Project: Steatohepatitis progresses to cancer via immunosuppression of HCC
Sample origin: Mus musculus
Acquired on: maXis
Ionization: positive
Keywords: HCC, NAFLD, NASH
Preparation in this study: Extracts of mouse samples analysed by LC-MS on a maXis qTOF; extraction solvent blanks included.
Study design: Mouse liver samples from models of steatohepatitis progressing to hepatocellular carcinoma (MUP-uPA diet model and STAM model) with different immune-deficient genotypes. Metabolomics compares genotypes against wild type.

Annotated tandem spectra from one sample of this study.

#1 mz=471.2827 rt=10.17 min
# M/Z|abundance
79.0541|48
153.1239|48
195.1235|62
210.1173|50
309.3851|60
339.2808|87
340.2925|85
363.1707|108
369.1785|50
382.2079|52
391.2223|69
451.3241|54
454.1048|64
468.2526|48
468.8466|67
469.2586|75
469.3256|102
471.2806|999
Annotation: No confident match or formula.

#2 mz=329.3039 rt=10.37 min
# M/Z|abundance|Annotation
79.0547|61|C6H7+
83.0859|179|C6H11+
95.0852|187|C7H11+
97.0640|138|C6H9O+
107.0848|65|C8H11+
111.0762|90|
111.1153|61|C8H15+
123.1164|108|C9H15+
125.0960|116|C8H13O+
135.1128|112|
137.1324|61|C10H17+
163.1434|81|
247.2393|282|C18H31+
248.2429|100|
265.2478|267|
311.2285|73|
311.2918|999|C20H39O2+
312.2967|438|
Annotation: Likely formula C20H40O3 ([M+H]+, ion C20H41O3+). Likely class: Fatty Acyls.
Candidates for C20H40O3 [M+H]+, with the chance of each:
  0.09 ethyl 12-hydroxyoctadecanoate, CCCCCCC(O)CCCCCCCCCCC(=O)OCC
  0.07 ethyl 10-hydroxyoctadecanoate, CCCCCCCCC(O)CCCCCCCCC(=O)OCC
  0.06 ethyl 9-hydroxyoctadecanoate, CCCCCCCCCC(O)CCCCCCCC(=O)OCC
  0.78 other

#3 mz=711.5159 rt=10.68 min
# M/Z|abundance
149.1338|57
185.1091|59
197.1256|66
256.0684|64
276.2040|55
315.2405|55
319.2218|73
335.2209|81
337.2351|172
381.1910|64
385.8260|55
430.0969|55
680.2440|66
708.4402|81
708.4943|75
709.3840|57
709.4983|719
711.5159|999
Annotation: No annotation.

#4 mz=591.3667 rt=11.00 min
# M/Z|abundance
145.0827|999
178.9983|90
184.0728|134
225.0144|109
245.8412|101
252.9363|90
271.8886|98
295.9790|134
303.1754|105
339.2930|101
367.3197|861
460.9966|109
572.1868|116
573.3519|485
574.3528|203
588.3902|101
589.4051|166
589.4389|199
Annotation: No annotation.

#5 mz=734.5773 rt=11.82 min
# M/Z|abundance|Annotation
264.2657|126|C18H34N+
265.2521|44|C18H33O+
282.2777|391|C18H36NO+
283.2809|94|
300.2882|175|C18H38NO2+
314.2810|35|
339.2898|35|
536.5044|86|C34H66NO3+
554.5134|489|C34H68NO4+
555.5134|188|C38H67O2+
556.5330|39|
572.5232|999|C34H70NO5+
573.5291|473|
574.5320|82|
731.4044|45|
731.5588|39|
732.5513|39|
734.5822|69|C40H80NO10+ precursor
Annotation: Likely formula C40H79NO10 ([M+H]+, ion C40H80NO10+). Likely class: Sphingolipids.

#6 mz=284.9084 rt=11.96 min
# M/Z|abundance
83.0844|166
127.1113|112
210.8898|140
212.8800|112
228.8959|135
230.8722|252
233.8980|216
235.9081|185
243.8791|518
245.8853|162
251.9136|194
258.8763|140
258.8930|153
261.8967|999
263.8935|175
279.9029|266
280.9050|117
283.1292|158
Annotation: Unknown.

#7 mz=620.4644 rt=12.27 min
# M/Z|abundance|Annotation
85.1028|46|C6H13+
257.2087|999|C15H29O3+
258.2120|128|
259.2124|45|
266.2799|56|
271.2246|45|C16H31O3+
279.2355|70|
279.2676|95|C19H35O+
364.2570|249|C18H39NO4P+
365.2641|90|
380.2175|98|C17H35NO6P+
479.4456|210|C31H59O3+
480.4495|88|
605.5154|57|
617.3998|90|
617.4702|64|
618.4203|88|
620.4601|357|C33H67NO7P+ precursor
Annotation: Likely formula C33H66NO7P ([M+H]+, ion C33H67NO7P+). Likely class: Glycerophospholipids.

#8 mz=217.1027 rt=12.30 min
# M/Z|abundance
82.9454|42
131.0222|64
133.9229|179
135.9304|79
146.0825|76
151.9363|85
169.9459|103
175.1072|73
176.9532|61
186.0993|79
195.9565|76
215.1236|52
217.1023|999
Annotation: No annotation.

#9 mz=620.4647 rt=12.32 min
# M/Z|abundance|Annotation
183.1740|66|C12H23O+
226.2099|37|
257.2084|999|C15H29O3+
258.2127|155|
266.2807|67|
279.2680|51|C19H35O+
285.2544|30|
336.2171|31|
364.2570|384|C18H39NO4P+
365.2653|47|
380.2178|74|C17H35NO6P+
381.2159|36|
381.2552|32|
479.4451|215|C31H59O3+
480.4490|82|
617.4071|76|
617.4818|32|
620.4609|380|C33H67NO7P+ precursor
Annotation: Likely formula C33H66NO7P ([M+H]+, ion C33H67NO7P+). Likely class: Glycerophospholipids.

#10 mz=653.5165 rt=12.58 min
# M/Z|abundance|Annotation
147.1148|93|
165.0876|70|
167.1039|91|
213.1605|82|
233.1452|70|
245.1477|77|
296.8935|70|
319.2299|66|C20H31O3+
335.2335|66|C24H31O+
337.2469|81|
353.2421|159|
355.2278|138|C23H31O3+
355.2614|999|C24H35O2+
356.2653|174|
635.4261|64|
635.4891|263|
636.5033|217|
650.4819|97|
Annotation: The ion is C42H69O5+. This ion alone may not settle the call.
